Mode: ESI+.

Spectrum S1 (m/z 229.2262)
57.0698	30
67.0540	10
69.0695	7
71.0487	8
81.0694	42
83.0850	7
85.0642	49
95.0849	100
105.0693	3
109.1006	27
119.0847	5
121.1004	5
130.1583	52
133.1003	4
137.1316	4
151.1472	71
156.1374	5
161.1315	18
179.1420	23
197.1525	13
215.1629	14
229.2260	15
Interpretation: Likely formula C13H28N2O ([M+H]+, ion C13H29N2O+). RT 563 s.

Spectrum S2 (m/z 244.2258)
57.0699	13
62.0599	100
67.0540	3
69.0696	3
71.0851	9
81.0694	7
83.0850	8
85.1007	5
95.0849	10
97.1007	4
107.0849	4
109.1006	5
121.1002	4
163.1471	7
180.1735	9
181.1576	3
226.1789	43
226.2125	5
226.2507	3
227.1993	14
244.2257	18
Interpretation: NAE 12:0, C14H29NO2, [M+H]+; N-acylethanolamine by its class-specific fragments. RT 563 s.

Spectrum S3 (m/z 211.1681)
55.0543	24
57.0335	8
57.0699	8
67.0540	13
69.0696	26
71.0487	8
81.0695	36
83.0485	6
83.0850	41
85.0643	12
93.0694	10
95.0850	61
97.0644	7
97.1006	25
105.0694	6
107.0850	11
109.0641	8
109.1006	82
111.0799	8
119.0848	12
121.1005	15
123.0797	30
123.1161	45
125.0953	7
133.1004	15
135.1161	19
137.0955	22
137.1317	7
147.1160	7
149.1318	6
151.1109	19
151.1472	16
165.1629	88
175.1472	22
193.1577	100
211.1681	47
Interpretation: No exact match. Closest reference: 2-(6-hydroxy-6-methyloctyl)-2H-furan-5-one, CCC(C)(O)CCCCCC1C=CC(=O)O1 ([M+H-H2O]+ 209.1536), shifted by +2.0157 (+H2). Ion formula C13H23O2+. Probably two more hydrogens (a reduced form); the site is not known. The link is tentative. RT 556 s.

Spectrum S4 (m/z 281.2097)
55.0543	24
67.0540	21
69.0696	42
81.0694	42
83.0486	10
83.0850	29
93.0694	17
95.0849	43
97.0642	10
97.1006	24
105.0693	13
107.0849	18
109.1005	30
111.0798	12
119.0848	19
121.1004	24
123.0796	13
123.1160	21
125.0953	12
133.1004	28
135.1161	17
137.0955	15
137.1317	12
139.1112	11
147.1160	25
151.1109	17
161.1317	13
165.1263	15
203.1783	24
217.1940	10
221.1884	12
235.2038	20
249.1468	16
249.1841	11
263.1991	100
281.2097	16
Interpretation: Assigned ions: 263.1991 C17H27O2+, 109.1005 C8H13+, 95.0849 C7H11+, 83.0850 C6H11+, 81.0694 C6H9+, 69.0696 C5H9+. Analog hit: FA 18:2;O3 | [M+H-2H2O]+ | delta -12.0000 | -C. That gives C17H29O3+. The formula is firmer than the structure. RT 557 s.

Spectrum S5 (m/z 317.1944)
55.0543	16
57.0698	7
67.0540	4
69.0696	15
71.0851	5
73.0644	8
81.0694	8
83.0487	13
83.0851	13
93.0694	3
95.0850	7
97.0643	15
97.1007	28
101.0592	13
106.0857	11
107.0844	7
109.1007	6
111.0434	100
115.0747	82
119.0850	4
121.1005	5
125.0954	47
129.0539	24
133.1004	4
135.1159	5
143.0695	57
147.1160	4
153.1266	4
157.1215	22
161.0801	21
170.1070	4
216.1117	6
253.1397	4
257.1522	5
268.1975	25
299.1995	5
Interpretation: Fragments: 143.0695 C7H11O3+, 129.0539 C6H9O3+, 125.0954 C8H13O+, 115.0747 C6H11O2+, 111.0434 C6H7O2+, 97.1007 C7H13+. Likely formula C16H28O6 ([M+H]+, ion C16H29O6+). RT 558 s.

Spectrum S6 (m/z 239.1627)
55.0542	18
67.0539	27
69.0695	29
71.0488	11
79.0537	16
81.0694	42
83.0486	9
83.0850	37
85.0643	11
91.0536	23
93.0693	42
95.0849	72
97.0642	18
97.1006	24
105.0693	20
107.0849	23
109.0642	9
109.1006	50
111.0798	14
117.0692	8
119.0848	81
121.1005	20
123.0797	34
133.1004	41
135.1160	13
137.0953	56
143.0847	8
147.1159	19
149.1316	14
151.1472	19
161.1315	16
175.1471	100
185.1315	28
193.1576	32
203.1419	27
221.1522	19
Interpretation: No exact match. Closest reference: FA 13:1;O2 ([M+H-H2O]+ 227.1642), shifted by +12.0000 (+C). That gives C14H23O3+. The link is tentative. RT 560 s.

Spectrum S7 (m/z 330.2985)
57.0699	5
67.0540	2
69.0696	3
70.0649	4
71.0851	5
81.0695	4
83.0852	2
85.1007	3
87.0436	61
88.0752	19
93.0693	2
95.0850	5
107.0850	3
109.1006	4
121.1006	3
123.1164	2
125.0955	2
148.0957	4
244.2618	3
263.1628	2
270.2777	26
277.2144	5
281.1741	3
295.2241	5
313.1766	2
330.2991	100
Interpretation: Fragments: 270.2777 C17H36NO+, 88.0752 C4H10NO+, 87.0436 C4H7O2+, 57.0699 C4H9+. The ion is C19H40NO3+. RT 556 s.

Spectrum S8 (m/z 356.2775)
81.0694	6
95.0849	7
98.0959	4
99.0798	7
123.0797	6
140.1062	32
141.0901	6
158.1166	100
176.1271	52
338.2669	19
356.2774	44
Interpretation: Fragments: 338.2669 C20H36NO3+, 176.1271 C8H18NO3+, 158.1166 C8H16NO2+, 140.1062 C8H14NO+, 123.0797 C8H11O+. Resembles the [M+H]+ spectrum of a known compound (CC(C)CC1NC(=O)CCCCCCCC(C)OC(=O)CC1O, m/z 328.2482); the precursor differs by +C2H4. Ion C20H38NO4+, neutral C20H37NO4. The scaffold is a hypothesis. RT 558 s.

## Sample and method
Source given for the study: environmental samples
Study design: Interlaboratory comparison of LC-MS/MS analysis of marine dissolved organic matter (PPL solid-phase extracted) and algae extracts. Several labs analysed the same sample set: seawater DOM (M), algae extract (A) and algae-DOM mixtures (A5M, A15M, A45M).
Extract: PPL solid-phase extraction
Method: laboratory 30
Material: algae extract 45% in marine DOM
Study: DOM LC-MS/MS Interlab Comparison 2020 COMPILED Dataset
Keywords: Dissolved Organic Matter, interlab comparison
